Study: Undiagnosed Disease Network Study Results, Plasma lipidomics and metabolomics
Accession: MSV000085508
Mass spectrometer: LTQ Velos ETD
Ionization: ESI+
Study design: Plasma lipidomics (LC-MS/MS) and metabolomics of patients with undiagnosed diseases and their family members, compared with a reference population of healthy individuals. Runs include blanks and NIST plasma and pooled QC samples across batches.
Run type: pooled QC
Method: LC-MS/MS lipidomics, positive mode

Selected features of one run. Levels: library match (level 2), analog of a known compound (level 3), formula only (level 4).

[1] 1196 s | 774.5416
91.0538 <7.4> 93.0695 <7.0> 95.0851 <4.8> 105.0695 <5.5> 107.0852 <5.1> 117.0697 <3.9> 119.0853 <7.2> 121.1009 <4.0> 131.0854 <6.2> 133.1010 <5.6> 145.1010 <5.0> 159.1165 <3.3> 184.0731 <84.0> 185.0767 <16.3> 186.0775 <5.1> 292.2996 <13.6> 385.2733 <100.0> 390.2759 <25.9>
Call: Ion formula C45H77NO7P+; adduct and structure open. Likely class: Glycerophospholipids.
Annotated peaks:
  390.2759 C20H41NO4P+
  385.2733 C25H37O3+
  292.2996 C20H38N+
  184.0731 C5H15NO4P+
  145.1010 C11H13+
  133.1010 C10H13+
  131.0854 C10H11+
  121.1009 C9H13+
  119.0853 C9H11+
  107.0852 C8H11+
  105.0695 C8H9+
  95.0851 C7H11+
  93.0695 C7H9+
  91.0538 C7H7+

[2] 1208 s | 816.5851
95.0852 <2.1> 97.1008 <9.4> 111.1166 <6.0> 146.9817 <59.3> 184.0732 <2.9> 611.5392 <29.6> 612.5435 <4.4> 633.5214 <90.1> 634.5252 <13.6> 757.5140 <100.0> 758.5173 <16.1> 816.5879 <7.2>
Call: C46H84NNaO7P+; most likely C46H84NO7P as [M+Na]+. No structure assigned.
Annotated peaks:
  816.5879 C46H84NNaO7P+ (precursor)
  757.5140 C43H75NaO7P+ (C3H9N lost)
  611.5392 C41H71O3+
  146.9817 C2H5NaO4P+
  111.1166 C8H15+
  97.1008 C7H13+

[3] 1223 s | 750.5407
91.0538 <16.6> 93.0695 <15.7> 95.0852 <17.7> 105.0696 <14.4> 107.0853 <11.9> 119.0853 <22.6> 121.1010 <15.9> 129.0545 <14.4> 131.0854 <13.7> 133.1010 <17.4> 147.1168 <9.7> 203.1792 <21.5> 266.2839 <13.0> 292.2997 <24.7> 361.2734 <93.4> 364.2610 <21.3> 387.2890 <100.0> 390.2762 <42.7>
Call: Ion formula C43H77NO7P+; adduct and structure open. Likely class: Glycerophospholipids.
Annotated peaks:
  390.2762 C20H41NO4P+
  387.2890 C25H39O3+
  364.2610 C18H39NO4P+
  361.2734 C23H37O3+
  292.2997 C20H38N+
  266.2839 C18H36N+
  203.1792 C15H23+
  147.1168 C11H15+
  133.1010 C10H13+
  131.0854 C10H11+
  129.0545 C6H9O3+
  121.1010 C9H13+
  119.0853 C9H11+
  107.0853 C8H11+
  105.0696 C8H9+
  95.0852 C7H11+
  93.0695 C7H9+
  91.0538 C7H7+

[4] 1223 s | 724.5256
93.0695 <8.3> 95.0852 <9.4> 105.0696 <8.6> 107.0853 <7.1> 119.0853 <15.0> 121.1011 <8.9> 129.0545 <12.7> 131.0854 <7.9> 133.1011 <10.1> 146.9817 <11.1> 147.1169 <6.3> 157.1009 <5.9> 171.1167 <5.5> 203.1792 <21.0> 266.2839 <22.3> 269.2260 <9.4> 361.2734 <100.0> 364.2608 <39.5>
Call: Ion formula C41H75NO7P+; adduct and structure open.
Annotated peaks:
  364.2608 C18H39NO4P+
  361.2734 C23H37O3+
  269.2260 C20H29+
  266.2839 C18H36N+
  203.1792 C15H23+
  171.1167 C13H15+
  157.1009 C12H13+
  147.1169 C11H15+
  133.1011 C10H13+
  131.0854 C10H11+
  129.0545 C6H9O3+
  121.1011 C9H13+
  119.0853 C9H11+
  107.0853 C8H11+
  105.0696 C8H9+
  95.0852 C7H11+
  93.0695 C7H9+

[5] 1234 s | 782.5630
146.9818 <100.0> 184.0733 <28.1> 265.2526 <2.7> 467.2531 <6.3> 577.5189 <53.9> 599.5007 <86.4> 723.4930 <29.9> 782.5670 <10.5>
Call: Lipid PC 34:1 (C42H82NO8P, [M+Na]+); chains and positions are not fixed.
Annotated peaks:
  782.5670 C42H82NNaO8P+ (precursor)
  723.4930 C39H73NaO8P+ (C3H9N lost)
  577.5189 C37H69O4+
  467.2531 C23H41NaO6P+
  146.9818 C2H5NaO4P+

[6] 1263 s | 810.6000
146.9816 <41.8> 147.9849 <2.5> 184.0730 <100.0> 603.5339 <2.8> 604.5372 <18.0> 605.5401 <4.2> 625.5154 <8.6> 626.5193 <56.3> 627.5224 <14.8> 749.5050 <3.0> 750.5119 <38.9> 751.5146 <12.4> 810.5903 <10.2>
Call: C46H85NO8P+; most likely C46H84NO8P as [M+H]+. No structure assigned.
Annotated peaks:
  810.5903 C46H85NO8P+ (precursor)
  184.0730 C5H15NO4P+

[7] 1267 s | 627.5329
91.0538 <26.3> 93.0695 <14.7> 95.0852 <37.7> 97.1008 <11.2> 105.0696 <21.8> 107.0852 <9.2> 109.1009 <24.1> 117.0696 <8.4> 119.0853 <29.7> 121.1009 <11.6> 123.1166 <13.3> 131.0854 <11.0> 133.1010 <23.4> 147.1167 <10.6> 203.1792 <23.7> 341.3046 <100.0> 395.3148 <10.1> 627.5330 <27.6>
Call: C41H71O4+; most likely C41H72O5 as [M+H-H2O]+. No structure assigned.
Annotated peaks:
  627.5330 C41H71O4+ (precursor)
  395.3148 C24H43O4+
  341.3046 C21H41O3+
  203.1792 C15H23+
  147.1167 C11H15+
  133.1010 C10H13+
  131.0854 C10H11+
  123.1166 C9H15+
  121.1009 C9H13+
  119.0853 C9H11+
  117.0696 C9H9+
  109.1009 C8H13+
  107.0852 C8H11+
  105.0696 C8H9+
  97.1008 C7H13+
  95.0852 C7H11+
  93.0695 C7H9+
  91.0538 C7H7+

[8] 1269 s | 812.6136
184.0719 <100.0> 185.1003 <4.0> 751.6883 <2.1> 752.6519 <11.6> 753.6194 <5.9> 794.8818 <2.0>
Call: Level 3: PC 38:3 | C46H86NO8P | [M+H]+.
Annotated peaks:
  184.0719 C9H12O4+•

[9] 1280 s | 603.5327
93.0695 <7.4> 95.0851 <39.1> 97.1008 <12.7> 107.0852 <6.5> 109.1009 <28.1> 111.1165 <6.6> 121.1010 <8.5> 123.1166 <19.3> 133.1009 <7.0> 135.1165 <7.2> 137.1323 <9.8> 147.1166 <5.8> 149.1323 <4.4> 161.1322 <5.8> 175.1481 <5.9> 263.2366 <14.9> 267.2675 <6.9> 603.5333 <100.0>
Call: C39H71O4+; most likely C39H72O5 as [M+H-H2O]+. No structure assigned.
Annotated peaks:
  603.5333 C39H71O4+ (precursor)
  267.2675 C18H35O+
  263.2366 C18H31O+
  175.1481 C13H19+
  161.1322 C12H17+
  149.1323 C11H17+
  147.1166 C11H15+
  137.1323 C10H17+
  135.1165 C10H15+
  133.1009 C10H13+
  123.1166 C9H15+
  121.1010 C9H13+
  111.1165 C8H15+
  109.1009 C8H13+
  107.0852 C8H11+
  97.1008 C7H13+
  95.0851 C7H11+
  93.0695 C7H9+

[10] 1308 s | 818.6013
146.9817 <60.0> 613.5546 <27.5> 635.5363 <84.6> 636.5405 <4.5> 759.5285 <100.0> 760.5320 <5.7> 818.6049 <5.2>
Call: C46H86NNaO7P+; most likely C46H86NO7P as [M+Na]+. No structure assigned.
Annotated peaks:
  818.6049 C46H86NNaO7P+ (precursor)
  759.5285 C43H77NaO7P+ (C3H9N lost)
  613.5546 C41H73O3+
  146.9817 C2H5NaO4P+

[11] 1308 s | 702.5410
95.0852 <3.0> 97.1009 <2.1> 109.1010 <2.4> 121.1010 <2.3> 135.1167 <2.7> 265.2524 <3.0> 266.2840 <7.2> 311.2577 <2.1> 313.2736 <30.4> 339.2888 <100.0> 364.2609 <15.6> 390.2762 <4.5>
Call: C39H77NO7P+; most likely C39H76NO7P as [M+H]+. No structure assigned. Likely class: Glycerophospholipids.
Annotated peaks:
  390.2762 C20H41NO4P+
  364.2609 C18H39NO4P+
  339.2888 C21H39O3+
  313.2736 C19H37O3+
  266.2840 C18H36N+

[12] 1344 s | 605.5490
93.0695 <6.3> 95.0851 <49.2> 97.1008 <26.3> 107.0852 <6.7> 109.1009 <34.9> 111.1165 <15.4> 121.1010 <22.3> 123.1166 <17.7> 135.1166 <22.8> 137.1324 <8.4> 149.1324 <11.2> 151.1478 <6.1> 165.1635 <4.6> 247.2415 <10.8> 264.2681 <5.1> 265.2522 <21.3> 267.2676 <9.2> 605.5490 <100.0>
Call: C39H73O4+; most likely C39H74O5 as [M+H-H2O]+. No structure assigned.
Annotated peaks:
  605.5490 C39H73O4+ (precursor)
  267.2676 C18H35O+
  265.2522 C18H33O+
  247.2415 C18H31+
  165.1635 C12H21+
  151.1478 C11H19+
  149.1324 C11H17+
  137.1324 C10H17+
  135.1166 C10H15+
  123.1166 C9H15+
  121.1010 C9H13+
  111.1165 C8H15+
  109.1009 C8H13+
  107.0852 C8H11+
  97.1008 C7H13+
  95.0851 C7H11+
  93.0695 C7H9+

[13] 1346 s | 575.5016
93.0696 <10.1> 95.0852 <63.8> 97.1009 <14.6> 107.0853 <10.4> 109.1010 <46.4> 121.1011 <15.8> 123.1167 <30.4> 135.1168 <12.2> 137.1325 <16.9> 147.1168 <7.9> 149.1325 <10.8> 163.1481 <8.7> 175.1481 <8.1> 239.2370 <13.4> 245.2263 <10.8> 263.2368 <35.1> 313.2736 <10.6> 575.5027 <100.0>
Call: Ion formula C37H67O4+; adduct and structure open.
Annotated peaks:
  575.5027 C37H67O4+ (precursor)
  313.2736 C19H37O3+
  263.2368 C18H31O+
  245.2263 C18H29+
  239.2370 C16H31O+
  175.1481 C13H19+
  163.1481 C12H19+
  149.1325 C11H17+
  147.1168 C11H15+
  137.1325 C10H17+
  135.1168 C10H15+
  123.1167 C9H15+
  121.1011 C9H13+
  109.1010 C8H13+
  107.0853 C8H11+
  97.1009 C7H13+
  95.0852 C7H11+
  93.0696 C7H9+

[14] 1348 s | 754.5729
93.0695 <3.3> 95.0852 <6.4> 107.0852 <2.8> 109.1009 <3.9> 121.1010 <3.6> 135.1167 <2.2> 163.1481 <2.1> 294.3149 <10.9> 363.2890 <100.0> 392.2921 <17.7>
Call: Ion formula C43H81NO7P+; adduct and structure open.
Annotated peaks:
  392.2921 C20H43NO4P+
  363.2890 C23H39O3+
  294.3149 C20H40N+
  95.0852 C7H11+

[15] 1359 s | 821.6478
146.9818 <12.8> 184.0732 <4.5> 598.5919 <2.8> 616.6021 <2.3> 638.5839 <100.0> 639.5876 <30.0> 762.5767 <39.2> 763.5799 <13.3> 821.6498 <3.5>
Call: C46H91N2NaO6P+; most likely C46H91N2O6P as [M+Na]+. No structure assigned.
Annotated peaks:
  821.6498 C46H91N2NaO6P+ (precursor)
  762.5767 C43H82NNaO6P+ (C3H9N lost)
  146.9818 C2H5NaO4P+

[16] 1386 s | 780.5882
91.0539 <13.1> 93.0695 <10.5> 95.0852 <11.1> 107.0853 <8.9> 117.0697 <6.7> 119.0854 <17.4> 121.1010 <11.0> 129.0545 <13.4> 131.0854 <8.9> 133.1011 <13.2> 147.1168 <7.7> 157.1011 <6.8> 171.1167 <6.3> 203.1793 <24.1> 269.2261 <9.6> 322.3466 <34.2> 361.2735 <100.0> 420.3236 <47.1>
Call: Ion formula C45H83NO7P+; adduct and structure open.
Annotated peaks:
  361.2735 C23H37O3+
  322.3466 C22H44N+
  269.2261 C20H29+
  203.1793 C15H23+
  171.1167 C13H15+
  157.1011 C12H13+
  147.1168 C11H15+
  133.1011 C10H13+
  131.0854 C10H11+
  129.0545 C6H9O3+
  121.1010 C9H13+
  119.0854 C9H11+
  117.0697 C9H9+
  107.0853 C8H11+
  95.0852 C7H11+
  93.0695 C7H9+
  91.0539 C7H7+

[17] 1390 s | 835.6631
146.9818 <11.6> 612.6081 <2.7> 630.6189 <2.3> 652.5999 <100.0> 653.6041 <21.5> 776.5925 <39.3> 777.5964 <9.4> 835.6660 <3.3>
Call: Lipid SM 42:2;O2 (C47H93N2O6P, [M+Na]+); chains and positions are not fixed.
Annotated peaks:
  835.6660 C47H93N2NaO6P+ (precursor)
  776.5925 C44H84NNaO6P+ (C3H9N lost)
  146.9818 C2H5NaO4P+

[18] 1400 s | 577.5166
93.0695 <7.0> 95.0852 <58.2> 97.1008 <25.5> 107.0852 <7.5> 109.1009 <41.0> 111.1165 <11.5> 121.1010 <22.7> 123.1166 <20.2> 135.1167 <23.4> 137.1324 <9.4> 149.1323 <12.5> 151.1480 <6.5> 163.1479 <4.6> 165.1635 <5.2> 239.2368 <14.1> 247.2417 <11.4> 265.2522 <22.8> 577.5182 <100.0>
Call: Ion formula C37H69O4+; adduct and structure open. Likely class: Glycerolipids.
Annotated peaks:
  577.5182 C37H69O4+ (precursor)
  265.2522 C18H33O+
  247.2417 C18H31+
  239.2368 C16H31O+
  165.1635 C12H21+
  163.1479 C12H19+
  151.1480 C11H19+
  149.1323 C11H17+
  137.1324 C10H17+
  135.1167 C10H15+
  123.1166 C9H15+
  121.1010 C9H13+
  111.1165 C8H15+
  109.1009 C8H13+
  107.0852 C8H11+
  97.1008 C7H13+
  95.0852 C7H11+
  93.0695 C7H9+

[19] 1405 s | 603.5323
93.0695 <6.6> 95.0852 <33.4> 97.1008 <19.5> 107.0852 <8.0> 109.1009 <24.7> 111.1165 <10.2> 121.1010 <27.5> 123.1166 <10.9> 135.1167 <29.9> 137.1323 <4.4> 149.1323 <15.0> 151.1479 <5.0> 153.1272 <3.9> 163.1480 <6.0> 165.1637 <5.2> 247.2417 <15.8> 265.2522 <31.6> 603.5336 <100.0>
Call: Ion formula C39H71O4+; adduct and structure open.
Annotated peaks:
  603.5336 C39H71O4+ (precursor)
  265.2522 C18H33O+
  247.2417 C18H31+
  165.1637 C12H21+
  163.1480 C12H19+
  153.1272 C10H17O+
  151.1479 C11H19+
  149.1323 C11H17+
  137.1323 C10H17+
  135.1167 C10H15+
  123.1166 C9H15+
  121.1010 C9H13+
  111.1165 C8H15+
  109.1009 C8H13+
  107.0852 C8H11+
  97.1008 C7H13+
  95.0852 C7H11+
  93.0695 C7H9+

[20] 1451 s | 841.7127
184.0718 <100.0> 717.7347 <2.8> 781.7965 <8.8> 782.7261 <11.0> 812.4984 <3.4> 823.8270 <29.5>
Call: SM 44:2;O2, C49H97N2O6P, [M+H]+; sphingomyelin by its class-specific fragments.

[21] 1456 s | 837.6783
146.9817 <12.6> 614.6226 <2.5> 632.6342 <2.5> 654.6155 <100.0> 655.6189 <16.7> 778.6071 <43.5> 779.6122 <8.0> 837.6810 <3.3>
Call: C47H95N2NaO6P+; most likely C47H95N2O6P as [M+Na]+. No structure assigned.
Annotated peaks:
  837.6810 C47H95N2NaO6P+ (precursor)
  778.6071 C44H86NNaO6P+ (C3H9N lost)
  146.9817 C2H5NaO4P+

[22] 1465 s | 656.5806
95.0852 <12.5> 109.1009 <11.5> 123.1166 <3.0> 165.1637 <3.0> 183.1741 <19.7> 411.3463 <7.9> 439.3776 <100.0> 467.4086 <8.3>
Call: Lipid: TG 36:0 (C39H74O6, [M+NH4]+).
Annotated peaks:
  467.4086 C29H55O4+
  439.3776 C27H51O4+
  411.3463 C25H47O4+
  183.1741 C12H23O+
  109.1009 C8H13+
  95.0852 C7H11+

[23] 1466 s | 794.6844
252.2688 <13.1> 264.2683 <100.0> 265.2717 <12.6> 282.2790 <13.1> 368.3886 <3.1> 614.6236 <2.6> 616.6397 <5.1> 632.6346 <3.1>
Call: C48H92NO7+; most likely C48H93NO8 as [M+H-H2O]+. No structure assigned.
Annotated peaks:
  616.6397 C42H82NO+
  282.2790 C18H36NO+
  264.2683 C18H34N+
  252.2688 C17H34N+

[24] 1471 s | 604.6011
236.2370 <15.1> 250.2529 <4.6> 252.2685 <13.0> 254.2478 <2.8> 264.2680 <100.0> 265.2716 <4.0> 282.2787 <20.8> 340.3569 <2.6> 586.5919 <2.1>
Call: Head-group and chain ions give ceramide: Cer 18:1;O2/22:0, C40H79NO3, [M+H-H2O]+.
Annotated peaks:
  282.2787 C18H36NO+
  264.2680 C18H34N+
  252.2685 C17H34N+
  250.2529 C17H32N+
  236.2370 C16H30N+

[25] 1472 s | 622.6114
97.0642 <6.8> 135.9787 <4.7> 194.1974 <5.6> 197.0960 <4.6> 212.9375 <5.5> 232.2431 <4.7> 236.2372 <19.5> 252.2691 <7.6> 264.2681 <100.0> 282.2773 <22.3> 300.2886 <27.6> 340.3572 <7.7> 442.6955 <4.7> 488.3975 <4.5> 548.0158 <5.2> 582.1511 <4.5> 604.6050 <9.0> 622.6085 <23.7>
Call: ceramide; Cer 18:1;O2/22:0; C40H79NO3; [M+H]+.
Annotated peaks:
  622.6085 C40H80NO3+ (precursor)
  340.3572 C22H46NO+
  300.2886 C18H38NO2+
  264.2681 C18H34N+
  252.2691 C17H34N+
  236.2372 C16H30N+
  97.0642 C6H9O+

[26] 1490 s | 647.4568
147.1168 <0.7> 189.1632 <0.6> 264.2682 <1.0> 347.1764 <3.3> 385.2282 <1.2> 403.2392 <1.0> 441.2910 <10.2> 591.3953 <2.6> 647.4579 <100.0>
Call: C42H64O3P+; most likely C42H63O3P as [M+H]+. No structure assigned.
Annotated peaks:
  647.4579 C42H64O3P+ (precursor)
  591.3953 C38H56O3P+ (C4H8 lost)
  403.2392 C24H36O3P+
  347.1764 C20H28O3P+
  189.1632 C14H21+
  147.1168 C11H15+
Structure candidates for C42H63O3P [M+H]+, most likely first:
  Irgafos 168, CC(C)(C)c1ccc(OP(Oc2ccc(C(C)(C)C)cc2C(C)(C)C)Oc2ccc(C(C)(C)C)cc2C(C)(C)C)c(C(C)(C)C)c1 (0.42)
  tris(3,5-ditert-butylphenyl) phosphite, CC(C)(C)c1cc(OP(Oc2cc(C(C)(C)C)cc(C(C)(C)C)c2)Oc2cc(C(C)(C)C)cc(C(C)(C)C)c2)cc(C(C)(C)C)c1 (0.03)
  something else (0.55)

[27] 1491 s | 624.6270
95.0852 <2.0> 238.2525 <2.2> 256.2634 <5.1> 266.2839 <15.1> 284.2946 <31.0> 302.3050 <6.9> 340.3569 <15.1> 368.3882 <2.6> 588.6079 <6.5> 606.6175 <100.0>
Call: [M+H]+ of Cer 40:0;O2, C40H81NO3; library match, given at the level the spectrum supports.
Annotated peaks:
  606.6175 C40H80NO2+ (H2O lost)
  588.6079 C40H78NO+ (2 H2O lost)
  368.3882 C24H50NO+
  340.3569 C22H46NO+
  302.3050 C18H40NO2+
  284.2946 C18H38NO+
  266.2839 C18H36N+
  256.2634 C16H34NO+
  238.2525 C16H32N+
  95.0852 C7H11+

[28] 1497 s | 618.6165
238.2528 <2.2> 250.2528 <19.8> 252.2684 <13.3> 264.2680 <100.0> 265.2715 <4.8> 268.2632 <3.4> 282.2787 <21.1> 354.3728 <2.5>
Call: Head-group and chain ions give ceramide: Cer 18:1;O2/23:0, C41H81NO3, [M+H-H2O]+.
Annotated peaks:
  282.2787 C18H36NO+
  264.2680 C18H34N+
  252.2684 C17H34N+
  250.2528 C17H32N+

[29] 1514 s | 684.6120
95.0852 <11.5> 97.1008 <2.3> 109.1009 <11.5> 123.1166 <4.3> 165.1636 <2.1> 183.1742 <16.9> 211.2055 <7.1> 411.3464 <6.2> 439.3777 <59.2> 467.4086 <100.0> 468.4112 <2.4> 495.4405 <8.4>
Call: [M+NH4]+ of TG 38:0, C41H78O6 (rule-based lipid annotation). Only the total of carbons and double bonds is known.
Annotated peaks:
  495.4405 C31H59O4+
  467.4086 C29H55O4+
  439.3777 C27H51O4+
  411.3464 C25H47O4+
  211.2055 C14H27O+
  183.1742 C12H23O+
  123.1166 C9H15+
  109.1009 C8H13+
  95.0852 C7H11+
